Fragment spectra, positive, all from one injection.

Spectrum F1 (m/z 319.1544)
{319.1551, 999} (C18H23O5+ precursor)
{301.1444, 763} (C18H21O4+)
{273.1490, 635} (C17H21O3+)
{213.1276, 407} (C15H17O+)
{301.1805, 396}
{171.1172, 393} (C13H15+)
{259.1336, 368} (C16H19O3+)
{255.1382, 355} (C17H19O2+)
{245.1537, 352} (C16H21O2+)
{159.1171, 351} (C12H15+)
{145.1014, 344} (C11H13+)
{273.1132, 332} (C16H17O4+)
{227.1441, 326} (C16H19O+)
{157.1015, 308} (C12H13+)
{199.1118, 305} (C14H15O+)
{187.1116, 301} (C13H15O+)
{119.0857, 293} (C9H11+)
{185.1325, 292} (C14H17+)
{301.1081, 290}
{283.1366, 284}
{231.1379, 272} (C15H19O2+)
{227.1072, 253} (C15H15O2+)
{217.1231, 252} (C14H17O2+)
{283.1700, 251}
{189.0911, 245} (C12H13O2+)
{173.0965, 245} (C12H13O+)
{133.1015, 228} (C10H13+)
{175.1118, 228} (C12H15O+)
Which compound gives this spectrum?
Composition C18H23O5+; not identified further. RT 0.3 min.

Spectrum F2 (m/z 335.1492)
{335.1503, 999} (C18H23O6+ precursor)
{289.1444, 632} (C17H21O4+)
{317.1391, 561} (C18H21O5+)
{271.1333, 512} (C17H19O3+)
{243.1384, 469} (C16H19O2+)
{317.1759, 432}
{229.1228, 414} (C15H17O2+)
{299.1285, 337} (C18H19O4+)
{215.1068, 331} (C14H15O2+)
{145.1015, 301} (C11H13+)
{157.1018, 297} (C12H13+)
{171.1174, 292} (C13H15+)
{201.1279, 292} (C14H17O+)
{119.0856, 290} (C9H11+)
{299.1649, 284}
{161.0965, 280} (C11H13O+)
{271.1690, 277}
{159.1170, 275} (C12H15+)
{275.1287, 275} (C16H19O4+)
{243.1022, 270} (C15H15O3+)
{187.1124, 269} (C13H15O+)
{257.1189, 261}
{159.0810, 254} (C11H11O+)
{211.1116, 247} (C15H15O+)
{183.1169, 245} (C14H15+)
{289.1805, 238}
{173.0959, 237} (C12H13O+)
{81.0700, 236} (C6H9+)
Annotation?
Ion C18H23O6+, likely [M+H]+ of C18H22O6; structure open. RT 0.2 min.

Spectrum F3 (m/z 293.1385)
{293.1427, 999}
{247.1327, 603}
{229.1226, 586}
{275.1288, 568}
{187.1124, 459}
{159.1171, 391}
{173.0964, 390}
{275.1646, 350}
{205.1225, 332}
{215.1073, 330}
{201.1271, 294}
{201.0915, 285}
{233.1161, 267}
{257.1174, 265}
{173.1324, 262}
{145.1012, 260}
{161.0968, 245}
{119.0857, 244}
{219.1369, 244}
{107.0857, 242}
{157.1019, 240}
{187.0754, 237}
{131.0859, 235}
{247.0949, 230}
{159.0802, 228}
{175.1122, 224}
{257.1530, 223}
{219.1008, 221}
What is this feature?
No confident match or formula. RT 0.5 min.

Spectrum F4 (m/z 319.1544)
{319.1558, 999} (C18H23O5+ precursor)
{273.1492, 699} (C17H21O3+)
{301.1447, 486} (C18H21O4+)
{255.1383, 442} (C17H19O2+)
{157.1016, 372} (C12H13+)
{199.1118, 366} (C14H15O+)
{159.1171, 341} (C12H15+)
{213.1283, 341} (C15H17O+)
{301.1803, 320}
{145.1012, 313} (C11H13+)
{185.1320, 288} (C14H17+)
{259.1334, 288} (C16H19O3+)
{227.1429, 286} (C16H19O+)
{173.0965, 279} (C12H13O+)
{171.1171, 274} (C13H15+)
{119.0856, 251} (C9H11+)
{187.1117, 244} (C13H15O+)
{231.1384, 242} (C15H19O2+)
{133.1010, 242} (C10H13+)
{283.1347, 239}
{273.1137, 234}
{301.1081, 231}
{245.1541, 225} (C16H21O2+)
{185.0966, 224} (C13H13O+)
{273.1848, 223}
{105.0698, 223} (C8H9+)
{227.1068, 222} (C15H15O2+)
{161.0964, 212} (C11H13O+)
What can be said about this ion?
Ion C18H23O5+, likely [M+H]+ of C18H22O5; structure open. RT 0.1 min.

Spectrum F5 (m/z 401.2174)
{201.1123, 999} (C10H17O4+)
{129.0547, 723} (C6H9O3+)
{111.0442, 560} (C6H7O2+)
{147.0653, 461} (C6H11O4+)
{101.0598, 346} (C5H9O2+)
{183.1021, 281} (C10H15O3+)
{83.0496, 81} (C5H7O+)
{255.1597, 62} (C14H23O4+)
{329.1599, 45} (C16H25O7+)
{401.2171, 34} (C20H33O8+ precursor)
{311.1497, 34}
{109.0646, 21}
{107.0861, 20}
Which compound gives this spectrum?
Composition C20H33O8+; not identified further. RT 0.3 min.

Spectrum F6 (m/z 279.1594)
{149.0235, 999} (C8H5O3+)
{261.1135, 676}
{261.1488, 638} (C16H21O3+)
{233.1171, 600} (C14H17O3+)
{145.1013, 543} (C11H13+)
{215.1074, 513} (C14H15O2+)
{159.1168, 499} (C12H15+)
{173.0967, 470} (C12H13O+)
{279.1619, 468} (C16H23O4+ precursor)
{133.1013, 456} (C10H13+)
{233.1528, 446}
{187.1122, 427} (C13H15O+)
{191.1068, 424} (C12H15O2+)
{119.0856, 411} (C9H11+)
{205.1225, 407} (C13H17O2+)
{173.1325, 391} (C13H17+)
{215.1429, 380} (C15H19O+)
{177.0916, 355} (C11H13O2+)
{107.0858, 349} (C8H11+)
{219.1008, 348} (C13H15O3+)
{201.1275, 325} (C14H17O+)
{161.0961, 294} (C11H13O+)
{131.0859, 293} (C10H11+)
{159.0806, 292} (C11H11O+)
{105.0700, 290} (C8H9+)
{243.1381, 280} (C16H19O2+)
{93.0701, 269} (C7H9+)
{189.1288, 269}
Identity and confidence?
Ion C16H23O4+, likely [M+H]+ of C16H22O4; structure open. RT 0.2 min.
Candidates for C16H22O4 [M+H]+, with the chance of each: 2,2,3,3-tetrakis[(E)-prop-1-enyl]butanedioic acid, CC=CC(C=CC)(C(=O)O)C(C=CC)(C=CC)C(=O)O: 0.30; something else: 0.70

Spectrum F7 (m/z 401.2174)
{201.1124, 999} (C10H17O4+)
{129.0548, 706} (C6H9O3+)
{111.0443, 613} (C6H7O2+)
{147.0654, 510} (C6H11O4+)
{101.0600, 315} (C5H9O2+)
{183.1019, 270} (C10H15O3+)
{83.0494, 77} (C5H7O+)
{255.1588, 75} (C14H23O4+)
{401.2166, 56} (C20H33O8+ precursor)
{329.1614, 42}
{311.1511, 30}
{107.0866, 24}
{109.0649, 21}
{137.0968, 20}
Which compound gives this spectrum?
Composition C20H33O8+; not identified further. Likely class: Carboxylic acids and derivatives. RT 0.2 min.

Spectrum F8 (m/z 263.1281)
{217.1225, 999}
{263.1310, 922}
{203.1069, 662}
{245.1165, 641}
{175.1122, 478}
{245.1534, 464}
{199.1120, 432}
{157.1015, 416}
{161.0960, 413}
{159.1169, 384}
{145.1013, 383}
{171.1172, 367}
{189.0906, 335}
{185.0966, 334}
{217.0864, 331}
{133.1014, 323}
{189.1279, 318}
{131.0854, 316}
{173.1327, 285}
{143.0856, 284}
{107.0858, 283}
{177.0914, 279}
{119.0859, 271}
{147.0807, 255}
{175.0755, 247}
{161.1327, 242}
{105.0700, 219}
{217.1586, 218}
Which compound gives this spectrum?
Not annotated. RT 0.1 min.

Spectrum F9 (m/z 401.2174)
{201.1123, 999} (C10H17O4+)
{129.0548, 703} (C6H9O3+)
{111.0442, 578} (C6H7O2+)
{147.0654, 445} (C6H11O4+)
{101.0599, 370} (C5H9O2+)
{183.1017, 302} (C10H15O3+)
{83.0492, 79} (C5H7O+)
{255.1596, 55} (C14H23O4+)
{401.2168, 48} (C20H33O8+ precursor)
{329.1593, 35}
{105.0706, 22}
{95.0861, 20}
{107.0855, 20}
What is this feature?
Composition C20H33O8+; not identified further. RT 0.4 min.

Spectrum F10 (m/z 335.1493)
{335.1502, 999} (C18H23O6+ precursor)
{317.1394, 832} (C18H21O5+)
{271.1335, 620} (C17H19O3+)
{289.1443, 605} (C17H21O4+)
{229.1229, 484} (C15H17O2+)
{317.1759, 462}
{243.1386, 451} (C16H19O2+)
{299.1285, 394} (C18H19O4+)
{215.1075, 392} (C14H15O2+)
{271.1695, 392}
{145.1015, 385} (C11H13+)
{173.0960, 352} (C12H13O+)
{316.9102, 350}
{187.1114, 347} (C13H15O+)
{119.0858, 340} (C9H11+)
{157.1017, 335} (C12H13+)
{159.1168, 329} (C12H15+)
{159.0809, 317} (C11H11O+)
{161.0962, 311} (C11H13O+)
{215.1430, 275} (C15H19O+)
{107.0858, 274} (C8H11+)
{299.1649, 272}
{171.1173, 268} (C13H15+)
{225.1277, 268} (C16H17O+)
{123.0807, 263} (C8H11O+)
{243.1026, 261} (C15H15O3+)
{173.1327, 251} (C13H17+)
{147.0810, 250} (C10H11O+)
Which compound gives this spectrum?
Ion C18H23O6+, likely [M+H]+ of C18H22O6; structure open. RT 0.4 min.

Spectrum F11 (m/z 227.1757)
{227.1757, 999} (C12H23N2O2+ precursor)
{100.1122, 885} (C6H14N+)
{209.1652, 374} (C12H21N2O+)
{96.0809, 94} (C6H10N+)
{121.1012, 81} (C9H13+)
{167.0705, 67}
{114.0915, 65} (C6H12NO+)
{107.0855, 62} (C8H11+)
{181.0863, 62}
{121.0651, 52} (C8H9O+)
{209.1155, 52}
{135.0805, 50} (C9H11O+)
{163.0753, 50}
{181.1224, 46} (C11H17O2+)
{163.1116, 43} (C11H15O+)
{93.0699, 43} (C7H9+)
{90.9768, 42}
{123.0808, 41} (C8H11O+)
{191.1067, 41}
{109.0652, 40} (C7H9O+)
{109.1013, 39} (C8H13+)
{153.0913, 38} (C9H13O2+)
{83.0858, 37} (C6H11+)
{149.0965, 35}
{149.0601, 35}
{95.0857, 33}
{126.0549, 33}
{111.0808, 33}
Identity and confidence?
Composition C12H23N2O2+; not identified further. RT 0.5 min.

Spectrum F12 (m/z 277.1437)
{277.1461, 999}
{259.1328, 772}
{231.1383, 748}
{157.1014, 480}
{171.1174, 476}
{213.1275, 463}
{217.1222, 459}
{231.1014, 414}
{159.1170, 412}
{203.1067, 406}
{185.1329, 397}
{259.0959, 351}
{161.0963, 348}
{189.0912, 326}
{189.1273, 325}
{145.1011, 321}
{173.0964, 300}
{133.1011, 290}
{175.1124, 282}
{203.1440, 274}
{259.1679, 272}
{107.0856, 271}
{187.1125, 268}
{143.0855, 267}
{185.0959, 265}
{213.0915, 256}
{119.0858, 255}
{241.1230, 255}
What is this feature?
No confident match or formula. RT 0.1 min.

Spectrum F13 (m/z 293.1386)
{293.1429, 999}
{275.1287, 622} (C16H19O4+)
{247.1326, 576} (C15H19O3+)
{229.1228, 545} (C15H17O2+)
{159.1171, 455} (C12H15+)
{187.1121, 440} (C13H15O+)
{173.0963, 345} (C12H13O+)
{233.1169, 330} (C14H17O3+)
{215.1065, 329} (C14H15O2+)
{173.1325, 311} (C13H17+)
{201.1277, 302} (C14H17O+)
{145.1017, 290} (C11H13+)
{275.1646, 287}
{119.0855, 275} (C9H11+)
{205.1225, 271} (C13H17O2+)
{131.0856, 262} (C10H11+)
{133.1013, 250} (C10H13+)
{157.1016, 247} (C12H13+)
{191.1068, 241} (C12H15O2+)
{205.0853, 240} (C12H13O3+)
{95.0858, 232} (C7H11+)
{107.0859, 228} (C8H11+)
{175.1121, 220} (C12H15O+)
{121.1014, 215} (C9H13+)
{161.0965, 215} (C11H13O+)
{183.1178, 210} (C14H15+)
{163.0756, 209} (C10H11O2+)
{247.0960, 207}
Best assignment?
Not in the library, but it fragments like Burrodin (C=C1C(=O)OC2CC(C)C3C(O)CC(=O)C3(C)CC12) offset by +27.9949 = +CO. Formula C16H20O5, [M+H]+. The scaffold is a hypothesis. RT 0.2 min.

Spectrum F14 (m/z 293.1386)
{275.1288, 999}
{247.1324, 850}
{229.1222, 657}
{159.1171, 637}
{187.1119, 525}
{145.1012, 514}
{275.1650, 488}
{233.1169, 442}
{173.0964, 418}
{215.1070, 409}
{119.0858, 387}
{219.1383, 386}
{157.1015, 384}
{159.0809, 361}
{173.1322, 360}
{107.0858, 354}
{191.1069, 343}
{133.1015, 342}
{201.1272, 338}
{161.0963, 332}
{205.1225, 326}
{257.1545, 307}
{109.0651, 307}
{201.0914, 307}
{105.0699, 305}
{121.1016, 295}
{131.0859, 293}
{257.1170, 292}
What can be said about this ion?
Not annotated. RT 0.3 min.

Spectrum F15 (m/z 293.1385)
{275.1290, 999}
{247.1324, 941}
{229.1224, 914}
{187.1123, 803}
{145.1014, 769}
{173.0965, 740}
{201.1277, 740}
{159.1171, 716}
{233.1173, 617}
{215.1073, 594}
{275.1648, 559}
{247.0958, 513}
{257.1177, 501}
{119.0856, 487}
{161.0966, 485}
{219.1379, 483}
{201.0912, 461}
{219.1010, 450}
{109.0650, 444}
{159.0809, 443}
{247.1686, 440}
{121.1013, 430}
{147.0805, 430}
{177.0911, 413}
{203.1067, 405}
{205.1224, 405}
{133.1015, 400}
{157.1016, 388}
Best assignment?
Unassigned. RT 0.1 min.

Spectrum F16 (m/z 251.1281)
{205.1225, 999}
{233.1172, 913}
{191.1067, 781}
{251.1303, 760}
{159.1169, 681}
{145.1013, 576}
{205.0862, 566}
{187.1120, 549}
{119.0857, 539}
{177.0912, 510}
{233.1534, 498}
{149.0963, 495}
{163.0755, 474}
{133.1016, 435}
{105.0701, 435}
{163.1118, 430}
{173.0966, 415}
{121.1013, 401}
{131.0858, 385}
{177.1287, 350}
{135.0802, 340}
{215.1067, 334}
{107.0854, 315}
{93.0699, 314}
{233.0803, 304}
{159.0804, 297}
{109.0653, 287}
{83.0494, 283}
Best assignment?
No annotation. RT 0.3 min.

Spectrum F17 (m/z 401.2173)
{201.1124, 999} (C10H17O4+)
{129.0547, 742} (C6H9O3+)
{111.0442, 542} (C6H7O2+)
{147.0654, 429} (C6H11O4+)
{183.1019, 345} (C10H15O3+)
{101.0599, 337} (C5H9O2+)
{83.0493, 96} (C5H7O+)
{255.1602, 66} (C14H23O4+)
{401.2163, 54} (C20H33O8+ precursor)
{329.1594, 30}
{355.1918, 24}
{107.0859, 23}
What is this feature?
Composition C20H33O8+; not identified further. RT 0.1 min.

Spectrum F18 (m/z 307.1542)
{307.1559, 999} (C17H23O5+ precursor)
{289.1443, 874} (C17H21O4+)
{243.1380, 779} (C16H19O2+)
{261.1484, 744} (C16H21O3+)
{289.1804, 561}
{261.1113, 545}
{145.1015, 534} (C11H13+)
{289.1085, 490}
{159.1173, 487} (C12H15+)
{215.1072, 481} (C14H15O2+)
{229.1228, 478} (C15H17O2+)
{201.1280, 469} (C14H17O+)
{187.1119, 453} (C13H15O+)
{159.0806, 434} (C11H11O+)
{173.0963, 433} (C12H13O+)
{119.0857, 411} (C9H11+)
{161.0961, 400} (C11H13O+)
{157.1016, 399} (C12H13+)
{201.0913, 396} (C13H13O2+)
{175.1120, 386} (C12H15O+)
{247.1328, 384} (C15H19O3+)
{271.1333, 381} (C17H19O3+)
{107.0858, 372} (C8H11+)
{171.1169, 360} (C13H15+)
{215.1431, 357} (C15H19O+)
{243.1020, 352} (C15H15O3+)
{205.1227, 346} (C13H17O2+)
{173.1323, 329} (C13H17+)
Best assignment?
Ion C17H23O5+, likely [M+H]+ of C17H22O5; structure open. RT 0.1 min.

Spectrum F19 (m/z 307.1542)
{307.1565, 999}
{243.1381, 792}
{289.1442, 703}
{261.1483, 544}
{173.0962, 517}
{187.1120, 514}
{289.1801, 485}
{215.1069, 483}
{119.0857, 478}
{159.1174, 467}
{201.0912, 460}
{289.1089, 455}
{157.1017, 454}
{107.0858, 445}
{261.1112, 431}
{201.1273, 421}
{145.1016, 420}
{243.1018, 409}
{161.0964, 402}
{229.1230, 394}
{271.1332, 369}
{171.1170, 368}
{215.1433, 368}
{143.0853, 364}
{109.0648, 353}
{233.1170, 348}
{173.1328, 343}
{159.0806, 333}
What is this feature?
Unassigned. RT 0.2 min.

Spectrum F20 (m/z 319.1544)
{319.1554, 999} (C18H23O5+ precursor)
{301.1445, 728} (C18H21O4+)
{273.1493, 693} (C17H21O3+)
{301.1807, 452}
{255.1388, 435} (C17H19O2+)
{171.1167, 390} (C13H15+)
{157.1014, 380} (C12H13+)
{213.1281, 372} (C15H17O+)
{159.1170, 345} (C12H15+)
{199.1118, 333} (C14H15O+)
{227.1070, 312} (C15H15O2+)
{227.1433, 303} (C16H19O+)
{245.1536, 296} (C16H21O2+)
{185.1328, 290} (C14H17+)
{145.1010, 288} (C11H13+)
{231.1380, 287} (C15H19O2+)
{105.0700, 286} (C8H9+)
{187.1126, 255} (C13H15O+)
{259.1343, 249}
{273.1139, 241}
{241.1229, 238} (C16H17O2+)
{273.1848, 238}
{121.1009, 237} (C9H13+)
{203.1070, 236} (C13H15O2+)
{119.0858, 235} (C9H11+)
{217.1228, 227} (C14H17O2+)
{173.0966, 221} (C12H13O+)
{301.1086, 219}
Annotation?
Composition C18H23O5+; not identified further. RT 0.2 min.

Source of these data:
Source given for the study: environmental samples
MS platform: Q Exactive
Study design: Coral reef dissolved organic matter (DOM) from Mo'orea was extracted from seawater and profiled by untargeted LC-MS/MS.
Method: Q Exactive LC-MS/MS, PPL extract
Material: seawater DOM (PPL extract)
Setting: coral reef, Mo'orea
Study: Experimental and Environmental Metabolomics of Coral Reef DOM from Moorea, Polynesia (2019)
